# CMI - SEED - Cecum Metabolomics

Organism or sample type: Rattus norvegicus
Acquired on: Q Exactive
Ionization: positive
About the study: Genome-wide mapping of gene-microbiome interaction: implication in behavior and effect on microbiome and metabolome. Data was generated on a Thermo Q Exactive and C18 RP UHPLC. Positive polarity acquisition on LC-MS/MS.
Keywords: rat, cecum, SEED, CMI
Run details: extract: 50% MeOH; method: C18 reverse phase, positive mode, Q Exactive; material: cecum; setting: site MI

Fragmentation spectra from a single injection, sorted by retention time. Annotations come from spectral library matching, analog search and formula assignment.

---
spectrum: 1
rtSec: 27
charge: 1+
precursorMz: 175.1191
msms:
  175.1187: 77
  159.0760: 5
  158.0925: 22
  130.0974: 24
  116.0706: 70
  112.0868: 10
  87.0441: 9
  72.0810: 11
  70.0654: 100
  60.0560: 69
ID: Neutral formula C6H14N4O2 ([M+H]+); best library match Arginine, SMILES N=C(N)NCCCC(N)C(=O)O.
Fragment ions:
- 175.1187 precursor
- 158.0925 C6H12N3O2+ (loss of NH3)
- 130.0974 C5H12N3O+ (loss of CH3NO)
- 116.0706 C5H10NO2+ from *CCCC(N)C(=O)O
- 112.0868 C5H10N3+ (loss of CH5NO2)
- 72.0810 C4H10N+
- 70.0654 C4H8N+

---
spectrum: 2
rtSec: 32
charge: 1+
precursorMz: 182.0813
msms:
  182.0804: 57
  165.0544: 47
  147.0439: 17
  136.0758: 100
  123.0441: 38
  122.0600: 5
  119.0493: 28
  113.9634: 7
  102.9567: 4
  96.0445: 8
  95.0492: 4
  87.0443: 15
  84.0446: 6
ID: Tyrosine, C9H11NO3, [M+H]+, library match (level 2). SMILES NC(Cc1ccc(O)cc1)C(=O)O.
Fragment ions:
- 182.0804 precursor
- 165.0544 C9H9O3+ (loss of NH3)
- 147.0439 C9H7O2+ (loss of H2O + NH3)
- 136.0758 C8H10NO+ (loss of CH2O2)
- 123.0441 C7H7O2+ (loss of C2H5NO)
- 119.0493 C8H7O+ (loss of CH5NO2)
- 95.0492 C6H7O+ (loss of C3H5NO2)

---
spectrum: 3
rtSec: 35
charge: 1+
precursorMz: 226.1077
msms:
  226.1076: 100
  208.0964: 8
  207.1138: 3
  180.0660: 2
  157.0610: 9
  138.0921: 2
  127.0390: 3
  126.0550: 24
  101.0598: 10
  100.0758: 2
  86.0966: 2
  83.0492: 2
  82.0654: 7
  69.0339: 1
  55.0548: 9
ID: Composition C11H16NO4+; not identified further.
Candidates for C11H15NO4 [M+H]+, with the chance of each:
- 5-(3-hydroxy-2-methyl-4-oxo-1-pyridinyl)pentanoic acid, Cc1c(O)c(=O)ccn1CCCCC(=O)O 0.26
- not listed 0.74
Fragment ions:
- 226.1076 precursor
- 208.0964 C11H14NO3+ (loss of H2O)
- 180.0660 C9H10NO3+ (loss of C2H6O)
- 138.0921 C8H12NO+ (loss of C3H4O3)
- 127.0390 C6H7O3+ (loss of C5H9NO)
- 126.0550 C6H8NO2+
- 101.0598 C5H9O2+
- 100.0758 C5H10NO+
- 86.0966 C5H12N+
- 83.0492 C5H7O+
- 82.0654 C5H8N+
- 69.0339 C4H5O+
- 55.0548 C4H7+

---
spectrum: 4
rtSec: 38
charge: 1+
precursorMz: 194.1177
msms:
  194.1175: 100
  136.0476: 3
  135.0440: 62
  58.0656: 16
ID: Composition C11H16NO2+; not identified further.
Candidates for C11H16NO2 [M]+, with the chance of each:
- (4-carboxyphenyl)methyl-trimethylazanium, C[N+](C)(C)Cc1ccc(C(=O)O)cc1 0.15
- C[N+](C)(C)CC(=O)c1ccc(O)cc1 (in silico) 0.07
- not listed 0.78
Fragment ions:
- 194.1175 precursor
- 135.0440 C8H7O2+ (loss of C3H9N)
- 58.0656 C3H8N+

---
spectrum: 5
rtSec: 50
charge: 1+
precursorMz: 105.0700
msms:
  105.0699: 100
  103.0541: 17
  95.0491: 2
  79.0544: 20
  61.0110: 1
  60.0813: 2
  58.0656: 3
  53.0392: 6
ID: Composition C8H9+; not identified further.
Fragment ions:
- 105.0699 precursor
- 79.0544 C6H7+ (loss of C2H2)
- 53.0392 C4H5+ (loss of C4H4)

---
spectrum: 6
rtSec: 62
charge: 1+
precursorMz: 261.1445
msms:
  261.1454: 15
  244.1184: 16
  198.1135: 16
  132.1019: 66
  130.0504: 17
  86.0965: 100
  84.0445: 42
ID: Level 2: gamma-Glutamylleucine | C11H20N2O5 | [M+H]+ | CC(C)CC(NC(=O)CCC(N)C(=O)O)C(=O)O Stereochemistry is not determined.
Fragment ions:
- 261.1454 precursor
- 244.1184 C11H18NO5+ (loss of NH3)
- 198.1135 C10H16NO3+ (loss of CH5NO2)
- 132.1019 C6H14NO2+
- 130.0504 C5H8NO3+
- 86.0965 C5H12N+
- 84.0445 C4H6NO+

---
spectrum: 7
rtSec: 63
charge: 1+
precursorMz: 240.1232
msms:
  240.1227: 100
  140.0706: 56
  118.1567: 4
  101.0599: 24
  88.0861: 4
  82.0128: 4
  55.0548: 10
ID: Composition C12H18NO4+; not identified further.
Candidates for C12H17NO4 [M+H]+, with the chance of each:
- CCc1c(O)c(=O)ccn1CCCCC(=O)O (in silico) 0.17
- not listed 0.83
Fragment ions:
- 240.1227 precursor
- 140.0706 C7H10NO2+
- 101.0599 C5H9O2+
- 55.0548 C4H7+

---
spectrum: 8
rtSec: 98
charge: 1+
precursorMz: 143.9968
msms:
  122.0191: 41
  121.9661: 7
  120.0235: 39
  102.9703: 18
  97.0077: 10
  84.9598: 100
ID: Not annotated.

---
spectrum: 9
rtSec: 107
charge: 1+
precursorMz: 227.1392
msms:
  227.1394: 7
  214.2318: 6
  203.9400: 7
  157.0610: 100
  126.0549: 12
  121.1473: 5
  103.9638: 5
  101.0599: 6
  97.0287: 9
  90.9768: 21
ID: C11H19N2O3+; most likely C11H18N2O3 as [M+H]+. No structure assigned.
Candidates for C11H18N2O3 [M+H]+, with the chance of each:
- pentobarbital, CCCC(C)C1(CC)C(=O)NC(=O)NC1=O 0.20
- 5-ethyl-5-pentan-3-yl-1,3-diazinane-2,4,6-trione, CCC(CC)C1(CC)C(=O)NC(=O)NC1=O 0.09
- Amobarbital, CCC1(CCC(C)C)C(=O)N=C(O)NC1=O 0.08
- not listed 0.63
Fragment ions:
- 227.1394 precursor
- 157.0610 C6H9N2O3+ (loss of C5H10)
- 126.0549 C6H8NO2+
- 101.0599 C5H9O2+
- 97.0287 C5H5O2+

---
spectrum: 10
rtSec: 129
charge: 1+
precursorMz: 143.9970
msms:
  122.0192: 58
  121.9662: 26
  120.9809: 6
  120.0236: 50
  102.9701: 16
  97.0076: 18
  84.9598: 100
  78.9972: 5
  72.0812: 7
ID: Unknown.

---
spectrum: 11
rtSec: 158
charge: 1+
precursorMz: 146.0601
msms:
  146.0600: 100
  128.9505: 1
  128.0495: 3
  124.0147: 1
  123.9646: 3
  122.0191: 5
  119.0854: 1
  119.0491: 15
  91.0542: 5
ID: Composition C9H8NO+; not identified further.
Fragment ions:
- 146.0600 precursor
- 128.0495 C9H6N+ (loss of H2O)
- 119.0491 C8H7O+ (loss of HCN)
- 91.0542 C7H7+ (loss of C2HNO)

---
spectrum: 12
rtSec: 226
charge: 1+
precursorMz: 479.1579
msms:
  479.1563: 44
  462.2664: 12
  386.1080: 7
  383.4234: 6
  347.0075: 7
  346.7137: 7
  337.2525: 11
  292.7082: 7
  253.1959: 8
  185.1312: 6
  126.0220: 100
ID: No confident match or formula.

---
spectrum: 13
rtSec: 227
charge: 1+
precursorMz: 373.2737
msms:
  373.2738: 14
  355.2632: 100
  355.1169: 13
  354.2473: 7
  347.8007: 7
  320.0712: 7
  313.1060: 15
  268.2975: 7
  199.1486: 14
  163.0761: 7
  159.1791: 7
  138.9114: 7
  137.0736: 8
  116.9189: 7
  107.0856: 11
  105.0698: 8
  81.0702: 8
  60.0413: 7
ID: Composition C24H37O3+; not identified further.
Fragment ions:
- 373.2738 precursor
- 355.2632 C24H35O2+ (loss of H2O)
- 199.1486 C15H19+
- 163.0761 C10H11O2+
- 107.0856 C8H11+
- 105.0698 C8H9+
- 81.0702 C6H9+

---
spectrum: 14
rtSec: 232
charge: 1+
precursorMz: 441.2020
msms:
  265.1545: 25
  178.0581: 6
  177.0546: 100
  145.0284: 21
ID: Putatively Diferuloyl putrescine (C24H28N2O6, [M+H]+): COc1cc(C=CC(=O)NCCCCNC(=O)C=Cc2ccc(O)c(OC)c2)ccc1O.
Fragment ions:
- 265.1545 C14H21N2O3+ from *NCCCCNC(=O)C=Cc1ccc(O)c(OC)c1
- 177.0546 C10H9O3+ feruloyl acylium
- 145.0284 C9H5O2+

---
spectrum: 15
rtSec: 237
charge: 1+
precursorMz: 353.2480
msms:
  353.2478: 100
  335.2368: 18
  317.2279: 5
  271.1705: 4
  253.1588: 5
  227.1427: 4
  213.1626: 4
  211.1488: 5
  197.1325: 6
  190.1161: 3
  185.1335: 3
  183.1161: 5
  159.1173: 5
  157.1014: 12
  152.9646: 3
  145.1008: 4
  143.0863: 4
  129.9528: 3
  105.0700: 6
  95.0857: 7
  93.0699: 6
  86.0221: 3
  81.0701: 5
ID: Composition C24H33O2+; not identified further.
Fragment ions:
- 353.2478 precursor
- 335.2368 C24H31O+ (loss of H2O)
- 253.1588 C18H21O+
- 227.1427 C16H19O+
- 211.1488 C16H19+
- 197.1325 C15H17+
- 185.1335 C14H17+
- 183.1161 C14H15+
- 159.1173 C12H15+
- 157.1014 C12H13+
- 145.1008 C11H13+
- 143.0863 C11H11+
- 105.0700 C8H9+
- 95.0857 C7H11+
- 93.0699 C7H9+
- 81.0701 C6H9+

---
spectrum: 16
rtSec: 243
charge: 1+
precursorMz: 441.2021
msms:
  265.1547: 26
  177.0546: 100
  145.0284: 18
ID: Level 3: C24H28N2O6 | [M+H]+ | Diferuloyl putrescine or isomer | COc1cc(C=CC(=O)NCCCCNC(=O)C=Cc2ccc(O)c(OC)c2)ccc1O.
Fragment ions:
- 265.1547 C14H21N2O3+
- 177.0546 C10H9O3+
- 145.0284 C9H5O2+

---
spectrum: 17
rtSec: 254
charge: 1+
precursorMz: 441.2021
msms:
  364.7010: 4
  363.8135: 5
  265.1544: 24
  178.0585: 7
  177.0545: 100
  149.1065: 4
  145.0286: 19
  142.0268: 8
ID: [M+H]+ of C24H28N2O6: Diferuloyl putrescine, COc1cc(C=CC(=O)NCCCCNC(=O)C=Cc2ccc(O)c(OC)c2)ccc1O.
Candidates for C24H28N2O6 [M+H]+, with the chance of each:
- Diferuloyl putrescine, COc1cc(C=CC(=O)NCCCCNC(=O)C=Cc2ccc(O)c(OC)c2)ccc1O 0.93
- not listed 0.07
Fragment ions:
- 265.1544 C14H21N2O3+ from *NCCCCNC(=O)C=Cc1ccc(O)c(OC)c1
- 177.0545 C10H9O3+ feruloyl acylium
- 149.1065 C9H13N2+
- 145.0286 C9H5O2+

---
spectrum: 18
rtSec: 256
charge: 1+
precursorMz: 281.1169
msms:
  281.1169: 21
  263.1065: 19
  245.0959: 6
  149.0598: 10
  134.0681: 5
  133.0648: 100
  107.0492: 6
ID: Composition C18H17O3+; not identified further.
Candidates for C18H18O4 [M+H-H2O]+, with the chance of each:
- Enterolactone, O=C1OCC(Cc2cccc(O)c2)C1Cc1cccc(O)c1 0.30
- not listed 0.70
Fragment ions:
- 281.1169 precursor
- 263.1065 C18H15O2+ (loss of H2O)
- 245.0959 C18H13O+ (loss of 2 H2O)
- 149.0598 C9H9O2+
- 133.0648 C9H9O+
- 107.0492 C7H7O+

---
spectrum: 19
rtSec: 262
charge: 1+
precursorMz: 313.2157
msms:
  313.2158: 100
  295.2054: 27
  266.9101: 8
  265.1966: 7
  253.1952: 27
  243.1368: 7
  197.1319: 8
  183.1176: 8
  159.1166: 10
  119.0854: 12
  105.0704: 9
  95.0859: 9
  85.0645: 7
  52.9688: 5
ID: Composition C21H29O2+; not identified further.
Fragment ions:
- 313.2158 precursor
- 295.2054 C21H27O+ (loss of H2O)
- 253.1952 C19H25+ (loss of C2H4O2)
- 197.1319 C15H17+
- 183.1176 C14H15+
- 159.1166 C12H15+
- 119.0854 C9H11+
- 105.0704 C8H9+
- 95.0859 C7H11+
- 85.0645 C5H9O+

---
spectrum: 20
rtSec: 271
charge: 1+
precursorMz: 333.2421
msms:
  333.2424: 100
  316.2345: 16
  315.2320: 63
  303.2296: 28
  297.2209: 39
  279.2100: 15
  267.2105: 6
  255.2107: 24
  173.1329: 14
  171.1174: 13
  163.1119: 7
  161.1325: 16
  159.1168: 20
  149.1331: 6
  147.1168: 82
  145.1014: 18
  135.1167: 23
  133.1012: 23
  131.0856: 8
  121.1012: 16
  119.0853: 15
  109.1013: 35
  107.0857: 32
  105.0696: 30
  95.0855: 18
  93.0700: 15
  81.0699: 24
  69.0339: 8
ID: C21H33O3+; most likely C21H32O3 as [M+H]+. No structure assigned.
Candidates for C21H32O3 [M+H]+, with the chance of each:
- Alfaxalone, CC(=O)C1CCC2C3CCC4CC(O)CCC4(C)C3C(=O)CC12C 0.24
- CC(=O)C1CCC2C3CCC4CCC(O)CC4(C)C3C(=O)CC12C 0.06
- CC(=O)C1CCC2C3CCC4CCCC(O)C4(C)C3C(=O)CC12C 0.05
- CC(=O)C1CCC2C3CCC4CC(O)C(=O)CC4(C)C3CCC12C 0.05
- CC(=O)C1CCC2(C)C(CCC3C4CCC(=O)OC4(C)CCC32)C1 (in silico) 0.03
- not listed 0.57
Fragment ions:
- 333.2424 precursor
- 315.2320 C21H31O2+ (loss of H2O)
- 297.2209 C21H29O+ (loss of 2 H2O)
- 279.2100 C21H27+ (loss of 3 H2O)
- 267.2105 C20H27+ (loss of CH6O3)
- 255.2107 C19H27+ (loss of C2H6O3)
- 173.1329 C13H17+
- 171.1174 C13H15+
- 163.1119 C11H15O+
- 161.1325 C12H17+
- 159.1168 C12H15+
- 149.1331 C11H17+
- 147.1168 C11H15+
- 145.1014 C11H13+
- 135.1167 C10H15+
- 133.1012 C10H13+
- 131.0856 C10H11+
- 121.1012 C9H13+
- 119.0853 C9H11+
- 109.1013 C8H13+
- 107.0857 C8H11+
- 105.0696 C8H9+
- 95.0855 C7H11+
- 93.0700 C7H9+
- 81.0699 C6H9+
- 69.0339 C4H5O+

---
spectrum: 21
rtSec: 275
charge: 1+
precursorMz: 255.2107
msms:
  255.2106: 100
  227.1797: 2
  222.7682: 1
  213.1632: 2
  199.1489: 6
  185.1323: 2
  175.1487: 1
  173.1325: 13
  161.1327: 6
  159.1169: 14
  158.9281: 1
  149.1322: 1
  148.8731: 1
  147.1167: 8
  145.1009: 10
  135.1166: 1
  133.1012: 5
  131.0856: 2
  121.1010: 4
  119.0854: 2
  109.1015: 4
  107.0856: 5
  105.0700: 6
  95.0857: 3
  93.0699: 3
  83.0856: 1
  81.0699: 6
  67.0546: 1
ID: Composition C19H27+; not identified further.
Fragment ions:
- 255.2106 precursor
- 227.1797 C17H23+ (loss of C2H4)
- 213.1632 C16H21+ (loss of C3H6)
- 199.1489 C15H19+ (loss of C4H8)
- 185.1323 C14H17+ (loss of C5H10)
- 175.1487 C13H19+ (loss of C6H8)
- 173.1325 C13H17+ (loss of C6H10)
- 161.1327 C12H17+ (loss of C7H10)
- 159.1169 C12H15+ (loss of C7H12)
- 149.1322 C11H17+
- 147.1167 C11H15+
- 145.1009 C11H13+
- 135.1166 C10H15+
- 133.1012 C10H13+
- 131.0856 C10H11+
- 121.1010 C9H13+
- 119.0854 C9H11+
- 109.1015 C8H13+
- 107.0856 C8H11+
- 105.0700 C8H9+
- 95.0857 C7H11+
- 93.0699 C7H9+
- 83.0856 C6H11+
- 81.0699 C6H9+
- 67.0546 C5H7+

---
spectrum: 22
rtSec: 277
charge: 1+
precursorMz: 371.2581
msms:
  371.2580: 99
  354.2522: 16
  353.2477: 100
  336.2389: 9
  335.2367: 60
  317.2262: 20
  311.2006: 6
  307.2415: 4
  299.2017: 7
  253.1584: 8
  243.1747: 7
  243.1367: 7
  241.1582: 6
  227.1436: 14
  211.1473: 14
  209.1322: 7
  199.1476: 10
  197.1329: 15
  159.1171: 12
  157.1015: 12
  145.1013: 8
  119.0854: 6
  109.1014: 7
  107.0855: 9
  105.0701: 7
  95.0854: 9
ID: Composition C24H35O3+; not identified further. Likely class: Steroids and steroid derivatives.
Fragment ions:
- 371.2580 precursor
- 353.2477 C24H33O2+ (loss of H2O)
- 335.2367 C24H31O+ (loss of 2 H2O)
- 317.2262 C24H29+ (loss of 3 H2O)
- 311.2006 C21H27O2+ (loss of C3H8O)
- 307.2415 C23H31+ (loss of CH2O2 + H2O)
- 299.2017 C20H27O2+ (loss of C4H8O)
- 253.1584 C18H21O+
- 243.1747 C17H23O+
- 241.1582 C17H21O+
- 227.1436 C16H19O+
- 211.1473 C16H19+
- 209.1322 C16H17+
- 199.1476 C15H19+
- 197.1329 C15H17+
- 159.1171 C12H15+
- 157.1015 C12H13+
- 145.1013 C11H13+
- 119.0854 C9H11+
- 109.1014 C8H13+
- 107.0855 C8H11+
- 105.0701 C8H9+
- 95.0854 C7H11+
